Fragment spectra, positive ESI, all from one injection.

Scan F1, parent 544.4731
60.044:11[C2H6NO+] 67.054:20[C5H7+] 69.070:12[C5H9+] 79.054:13[C6H7+] 81.070:62[C6H9+] 83.085:15[C6H11+] 91.054:14[C7H7+] 93.070:19[C7H9+] 95.085:61[C7H11+] 97.101:14[C7H13+] 105.070:35[C8H9+] 107.085:18[C8H11+] 109.101:34[C8H13+] 117.070:11[C9H9+] 119.086:26[C9H11+] 121.101:16[C9H13+] 123.117:17[C9H15+] 131.085:32[C10H11+] 133.101:33[C10H13+] 135.117:22[C10H15+] 145.101:51[C11H13+] 147.117:22[C11H15+] 149.133:14[C11H17+] 159.117:39[C12H15+] 161.133:30[C12H17+] 173.133:26[C13H17+] 175.148:21[C13H19+] 187.148:18[C14H19+] 217.195:16[C16H25+] 231.211:28[C17H27+] 252.232:98[C16H30NO+] 257.227:100[C19H29+] 274.253:44[C19H32N+] 275.236:17 292.264:27[C19H34NO+] 526.477:30
Call: Ion formula C35H62NO3+; adduct and structure open. Elutes at 1370 s.

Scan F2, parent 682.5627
59.906:1 81.975:1 83.086:1 95.085:1 144.102:5[C7H14NO2+] 162.113:2 175.143:1 236.150:41[C10H22NO5+] 250.253:3 252.269:19[C17H34N+] 256.264:2 264.269:100[C18H34N+] 282.050:1 282.280:10[C18H36NO+] 284.791:1 325.400:1 428.340:5 444.341:3 446.349:18[C24H48NO6+] 454.361:4 456.372:1 457.456:1 458.356:3 460.372:2 472.365:13[C26H50NO6+] 474.392:2 480.116:1 597.993:1
Call: Fragments are those of a DGTS or DGTA betaine lipid. Mass fits DGTS 30:1, C40H75NO7, as [M+H]+. Only the total of carbons and double bonds is known. Elutes at 1380 s.

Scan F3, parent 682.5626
51.040:2 53.080:1 70.989:2 91.105:1 129.856:2 133.059:1 144.101:8[C7H14NO2+] 152.198:1 162.114:2 173.985:1 200.129:3 233.919:2 236.150:55[C10H22NO5+] 250.255:4 252.269:19[C17H34N+] 256.266:2 259.311:1 264.269:100[C18H34N+] 282.279:9[C18H36NO+] 372.186:2 428.340:8 442.360:2 444.341:3 446.347:24[C24H48NO6+] 454.355:6[C26H48NO5+] 458.360:3 460.372:4 472.364:19[C26H50NO6+] 474.389:3 527.706:2 540.627:2 613.871:2
Call: DGTS 30:1, C40H75NO7, [M+H]+; DGTS or DGTA betaine lipid by its class-specific fragments. Elutes at 1381 s.

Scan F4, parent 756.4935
56.986:3 62.076:3 71.085:9[C5H11+] 85.101:7[C6H13+] 95.085:14[C7H11+] 97.101:5[C7H13+] 109.101:7[C8H13+] 111.117:5[C8H15+] 122.978:3 123.117:6[C9H15+] 133.918:3 134.889:3 184.073:5 191.001:7[C6H7O5S+] 209.774:4 211.206:13[C14H27O+] 225.128:3 229.216:6[C14H29O2+] 240.219:3 249.225:3 254.805:3 259.103:3 264.284:3 285.243:100[C17H33O3+] 297.754:3 439.928:3 446.227:3 495.442:12[C31H59O4+] 584.873:3 742.086:3
Call: SQDG 14:0_14:0, C37H70O12S, [M+NH4]+; sulfoquinovosyldiacylglycerol by its class-specific fragments. Elutes at 1390 s.

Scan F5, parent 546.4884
67.054:5[C5H7+] 69.070:5[C5H9+] 79.054:3 81.070:9[C6H9+] 83.085:4 84.081:2 91.054:5[C7H7+] 93.070:5[C7H9+] 94.065:7[C6H8N+] 95.085:11[C7H11+] 96.081:2 97.101:3 104.993:2 105.070:5[C8H9+] 107.085:5[C8H11+] 109.101:4[C8H13+] 119.085:7[C9H11+] 121.101:6[C9H13+] 123.117:3 133.101:6[C10H13+] 135.117:3 147.117:3 245.228:4 250.253:9[C17H32N+] 262.253:100[C18H32N+] 264.242:2 264.270:3 266.247:9[C17H32NO+] 276.269:14[C19H34N+] 280.264:21[C18H34NO+] 294.279:3 482.475:9 493.693:2 498.479:5 510.487:3 528.496:2
Call: Ion C35H64NO3+, likely [M+H]+ of C35H63NO3; structure open. Elutes at 1401 s.

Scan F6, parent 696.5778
81.069:2 82.065:1 82.966:1 85.028:1 109.101:2 135.117:1 144.102:6[C7H14NO2+] 210.174:1 236.149:36[C10H22NO5+] 252.268:21[C17H34N+] 256.263:1 264.269:100[C18H34N+] 266.284:15[C18H36N+] 270.279:2 278.284:69[C19H36N+] 282.279:10[C18H36NO+] 296.295:8[C19H38NO+] 311.295:3 318.370:1 342.909:1 440.346:2 442.355:5 446.357:3 454.353:4 458.354:3 460.363:13[C25H50NO6+] 465.276:1 472.363:9[C26H50NO6+] 474.122:1 474.379:4[C26H52NO6+] 486.381:1 546.534:1
Call: Level 3: DGTS 31:1 | C41H77NO7 | [M+H]+. Only the total of carbons and double bonds is known. Elutes at 1409 s.

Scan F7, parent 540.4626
67.054:3 69.070:8[C5H9+] 71.086:3 76.039:31[C2H6NO2+] 81.070:10[C6H9+] 83.085:15[C6H11+] 90.055:100[C3H8NO2+] 95.085:10[C7H11+] 97.066:4 97.101:15[C7H13+] 101.106:3 107.086:5[C8H11+] 109.102:8[C8H13+] 111.081:3 111.117:6[C8H15+] 113.857:3 121.101:18[C9H13+] 123.118:9[C9H15+] 135.117:20[C10H15+] 149.132:10[C11H17+] 154.119:3 163.149:5[C12H19+] 199.059:3 199.175:4 201.202:2 205.196:4[C15H25+] 219.211:10[C16H27+] 223.208:4 237.221:12[C16H29O+] 252.234:7 266.250:8 280.230:3 294.245:3 312.253:18[C18H34NO3+] 411.939:3 522.275:4
Call: Ion formula C32H62NO5+; adduct and structure open. Likely class: Carboxylic acids and derivatives. Elutes at 1423 s.

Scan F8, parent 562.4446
61.915:2 68.064:2 68.097:2 78.034:2[C5H4N+] 111.144:2 117.135:2 125.875:2 198.128:2[C14H16N+] 204.068:2 271.249:2 302.242:2 320.220:33[C17H31NNaO3+] 334.235:27[C18H33NNaO3+] 348.251:28[C19H35NNaO3+] 450.891:2 511.989:2 562.444:100[C32H61NNaO5+ precursor]
Call: Ion C32H61NNaO5+, likely [M+Na]+ of C32H61NO5; structure open. Likely class: Carboxylic acids and derivatives. Elutes at 1427 s.
Candidates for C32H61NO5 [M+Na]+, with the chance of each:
2-(8-tetradecanoyloxyhexadecanoylamino)acetic acid, CCCCCCCCCCCCCC(=O)OC(CCCCCCCC)CCCCCCC(=O)NCC(=O)O 0.14
CC(C)CCCCCCCCCCC(=O)OC(CCCCCCCCCCC(C)C)CC(=O)NCC(=O)O 0.07
CCCCCCCCCCCCCC(=O)OC(CCCCCCCCCCCCC)CC(=O)NCC(=O)O (in silico) 0.06
something else 0.73

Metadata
Source given for the study: environmental samples
Acquired on: Q Exactive
Preparation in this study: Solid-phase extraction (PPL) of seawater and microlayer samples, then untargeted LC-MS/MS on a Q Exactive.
Material: total organic matter
Setting: seaspray mesocosm
Extract: solid-phase extraction (PPL)
Title: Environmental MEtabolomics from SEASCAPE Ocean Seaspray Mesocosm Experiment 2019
